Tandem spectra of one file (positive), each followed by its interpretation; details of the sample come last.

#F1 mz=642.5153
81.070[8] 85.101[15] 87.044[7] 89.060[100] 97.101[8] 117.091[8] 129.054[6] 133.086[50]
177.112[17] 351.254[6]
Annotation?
C33H72NO10+; most likely C33H68O10 as [M+NH4]+. No structure assigned. Class: Organooxygen compounds. Eluted at 11.5 min.
Annotated peaks: 351.254 = C21H35O4+; 177.112 = C8H17O4+; 133.086 = C6H13O3+; 129.054 = C6H9O3+; 117.091 = C6H13O2+; 97.101 = C7H13+; 89.060 = C4H9O2+; 87.044 = C4H7O2+; 85.101 = C6H13+; 81.070 = C6H9+
Candidates for C33H68O10 [M+NH4]+, with the chance of each: 0.51 CCCCCCCCCCCCCCCOCCOCCOCCOCCOCCOCCOCCOCCOCCO; 0.49 none of these

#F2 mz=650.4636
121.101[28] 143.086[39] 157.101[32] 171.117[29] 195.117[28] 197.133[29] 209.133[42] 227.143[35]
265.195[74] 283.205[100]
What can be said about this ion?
C37H64NO8+; most likely C37H60O8 as [M+NH4]+. No structure assigned. Eluted at 11.7 min.
Annotated peaks: 283.205 = C20H27O+; 265.195 = C20H25+; 227.143 = C16H19O+; 209.133 = C16H17+; 197.133 = C15H17+; 195.117 = C15H15+; 171.117 = C13H15+; 157.101 = C12H13+; 143.086 = C11H11+; 121.101 = C9H13+

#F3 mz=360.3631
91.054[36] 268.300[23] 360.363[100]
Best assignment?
[M]+ of C25H46N: Cetalkonium, CCCCCCCCCCCCCCCC[N+](C)(C)Cc1ccccc1, or an isomer much like it. Class: Benzene and substituted derivatives. Eluted at 12.4 min.
Annotated peaks: 360.363 = C25H46N+ (precursor); 268.300 = C18H38N+ (C7H8 lost); 91.054 = C7H7+
Candidates for C25H46N [M]+, with the chance of each: 0.97 Cetalkonium, CCCCCCCCCCCCCCCC[N+](C)(C)Cc1ccccc1; 0.03 none of these

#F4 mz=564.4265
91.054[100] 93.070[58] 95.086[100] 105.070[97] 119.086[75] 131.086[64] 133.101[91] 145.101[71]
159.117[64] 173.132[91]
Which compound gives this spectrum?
Ion formula C33H58NO6+; adduct and structure open. Eluted at 11.9 min.
Annotated peaks: 173.132 = C13H17+; 159.117 = C12H15+; 145.101 = C11H13+; 133.101 = C10H13+; 131.086 = C10H11+; 119.086 = C9H11+; 105.070 = C8H9+; 95.086 = C7H11+; 93.070 = C7H9+; 91.054 = C7H7+

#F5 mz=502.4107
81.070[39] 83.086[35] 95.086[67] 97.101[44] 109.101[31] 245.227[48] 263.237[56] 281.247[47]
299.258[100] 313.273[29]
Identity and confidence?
Ion formula C28H56NO6+; adduct and structure open. Eluted at 12.1 min.
Annotated peaks: 313.273 = C19H37O3+ (C9H19NO3 lost); 299.258 = C18H35O3+; 281.247 = C18H33O2+; 263.237 = C18H31O+; 245.227 = C18H29+; 109.101 = C8H13+; 97.101 = C7H13+; 95.086 = C7H11+; 83.086 = C6H11+; 81.070 = C6H9+

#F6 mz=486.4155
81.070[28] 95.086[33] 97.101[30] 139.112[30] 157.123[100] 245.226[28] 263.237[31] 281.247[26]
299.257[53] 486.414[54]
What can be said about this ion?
Ion formula probably C28H56NO5+. Eluted at 12.2 min.
Annotated peaks: 486.414 = C28H56NO5+ (precursor); 299.257 = C18H35O3+ (C10H21NO2 lost); 281.247 = C18H33O2+; 263.237 = C18H31O+; 245.226 = C18H29+; 157.123 = C9H17O2+; 139.112 = C9H15O+; 97.101 = C7H13+; 95.086 = C7H11+; 81.070 = C6H9+

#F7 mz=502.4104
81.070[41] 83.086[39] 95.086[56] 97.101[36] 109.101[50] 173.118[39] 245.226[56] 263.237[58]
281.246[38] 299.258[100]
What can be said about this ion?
C28H56NO6+; most likely C28H52O6 as [M+NH4]+. No structure assigned. Eluted at 11.6 min.
Annotated peaks: 299.258 = C18H35O3+; 263.237 = C18H31O+; 245.226 = C18H29+; 173.118 = C9H17O3+; 109.101 = C8H13+; 97.101 = C7H13+; 95.086 = C7H11+; 83.086 = C6H11+; 81.070 = C6H9+

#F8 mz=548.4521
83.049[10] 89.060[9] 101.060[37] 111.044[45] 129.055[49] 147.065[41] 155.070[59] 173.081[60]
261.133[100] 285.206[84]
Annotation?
C30H62NO7+; most likely C30H58O7 as [M+NH4]+. No structure assigned. Class: Fatty Acyls. Eluted at 12.2 min.
Annotated peaks: 285.206 = C16H29O4+; 261.133 = C12H21O6+; 173.081 = C8H13O4+; 155.070 = C8H11O3+; 147.065 = C6H11O4+; 129.055 = C6H9O3+; 111.044 = C6H7O2+; 101.060 = C5H9O2+; 83.049 = C5H7O+

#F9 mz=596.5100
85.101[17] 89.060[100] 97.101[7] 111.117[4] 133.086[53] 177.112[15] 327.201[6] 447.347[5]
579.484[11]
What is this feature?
C32H70NO8+; most likely C32H66O8 as [M+NH4]+. No structure assigned. Class: Organooxygen compounds. Eluted at 12.6 min.
Annotated peaks: 579.484 = C32H67O8+ (NH3 lost); 327.201 = C14H31O8+; 111.117 = C8H15+; 97.101 = C7H13+; 85.101 = C6H13+
Candidates for C32H66O8 [M+NH4]+, with the chance of each: 0.51 CCCCCCCCCCCCCCCCCCOCCOCCOCCOCCOCCOCCOCCO; 0.49 none of these

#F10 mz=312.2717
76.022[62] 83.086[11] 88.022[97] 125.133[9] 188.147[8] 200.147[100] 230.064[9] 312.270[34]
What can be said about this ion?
Ion formula probably C19H38NS+. Eluted at 11.8 min.
Annotated peaks: 312.270 = C19H38NS+ (precursor); 200.147 = C11H22NS+ (C8H16 lost); 188.147 = C10H22NS+ (C9H16 lost); 125.133 = C9H17+ (C10H21NS lost); 88.022 = C3H6NS+; 83.086 = C6H11+; 76.022 = C2H6NS+

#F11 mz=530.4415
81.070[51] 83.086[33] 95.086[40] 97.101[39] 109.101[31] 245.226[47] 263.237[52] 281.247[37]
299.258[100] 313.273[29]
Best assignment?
C30H60NO6+; most likely C30H56O6 as [M+NH4]+. No structure assigned. Eluted at 12.7 min.
Annotated peaks: 313.273 = C19H37O3+; 299.258 = C18H35O3+; 281.247 = C18H33O2+; 263.237 = C18H31O+; 245.226 = C18H29+; 109.101 = C8H13+; 97.101 = C7H13+; 95.086 = C7H11+; 83.086 = C6H11+; 81.070 = C6H9+

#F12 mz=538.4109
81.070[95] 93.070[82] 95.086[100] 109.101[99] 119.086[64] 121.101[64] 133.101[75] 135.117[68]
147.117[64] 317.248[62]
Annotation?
Ion formula C31H56NO6+; adduct and structure open. Eluted at 11.8 min.
Annotated peaks: 317.248 = C21H33O2+; 147.117 = C11H15+; 135.117 = C10H15+; 133.101 = C10H13+; 121.101 = C9H13+; 119.086 = C9H11+; 109.101 = C8H13+; 95.086 = C7H11+; 93.070 = C7H9+; 81.070 = C6H9+

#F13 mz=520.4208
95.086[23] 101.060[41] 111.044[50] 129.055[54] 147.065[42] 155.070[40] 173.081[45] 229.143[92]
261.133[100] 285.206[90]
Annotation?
C28H58NO7+; most likely C28H54O7 as [M+NH4]+. No structure assigned. Eluted at 11.7 min.
Annotated peaks: 285.206 = C16H29O4+; 261.133 = C12H21O6+; 229.143 = C12H21O4+; 173.081 = C8H13O4+; 155.070 = C8H11O3+; 147.065 = C6H11O4+; 129.055 = C6H9O3+; 111.044 = C6H7O2+; 101.060 = C5H9O2+; 95.086 = C7H11+

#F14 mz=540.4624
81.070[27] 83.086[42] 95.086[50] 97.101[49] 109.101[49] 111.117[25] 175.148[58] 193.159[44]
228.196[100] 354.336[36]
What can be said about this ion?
Ion formula probably C32H62NO5+. Eluted at 12.6 min.
Annotated peaks: 354.336 = C22H44NO2+ (C10H18O3 lost); 228.196 = C13H26NO2+; 193.159 = C13H21O+; 175.148 = C13H19+; 111.117 = C8H15+; 109.101 = C8H13+; 97.101 = C7H13+; 95.086 = C7H11+; 83.086 = C6H11+; 81.070 = C6H9+

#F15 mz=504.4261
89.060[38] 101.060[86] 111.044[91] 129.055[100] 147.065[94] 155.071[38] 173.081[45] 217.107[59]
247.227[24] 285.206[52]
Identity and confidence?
C28H58NO6+; most likely C28H54O6 as [M+NH4]+. No structure assigned. Eluted at 12.3 min.
Annotated peaks: 247.227 = C14H31O3+; 217.107 = C10H17O5+; 173.081 = C8H13O4+; 155.071 = C8H11O3+; 147.065 = C6H11O4+; 129.055 = C6H9O3+; 111.044 = C6H7O2+; 101.060 = C5H9O2+

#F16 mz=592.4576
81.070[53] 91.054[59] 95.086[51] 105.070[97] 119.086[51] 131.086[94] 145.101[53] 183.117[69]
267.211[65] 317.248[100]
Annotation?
C35H62NO6+; most likely C35H58O6 as [M+NH4]+. No structure assigned. Class: Fatty Acyls. Eluted at 12.5 min.
Annotated peaks: 317.248 = C21H33O2+; 267.211 = C20H27+; 183.117 = C14H15+; 145.101 = C11H13+; 131.086 = C10H11+; 119.086 = C9H11+; 105.070 = C8H9+; 95.086 = C7H11+; 91.054 = C7H7+; 81.070 = C6H9+

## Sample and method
Source given for the study: environmental samples
Instrument: Q Exactive
Study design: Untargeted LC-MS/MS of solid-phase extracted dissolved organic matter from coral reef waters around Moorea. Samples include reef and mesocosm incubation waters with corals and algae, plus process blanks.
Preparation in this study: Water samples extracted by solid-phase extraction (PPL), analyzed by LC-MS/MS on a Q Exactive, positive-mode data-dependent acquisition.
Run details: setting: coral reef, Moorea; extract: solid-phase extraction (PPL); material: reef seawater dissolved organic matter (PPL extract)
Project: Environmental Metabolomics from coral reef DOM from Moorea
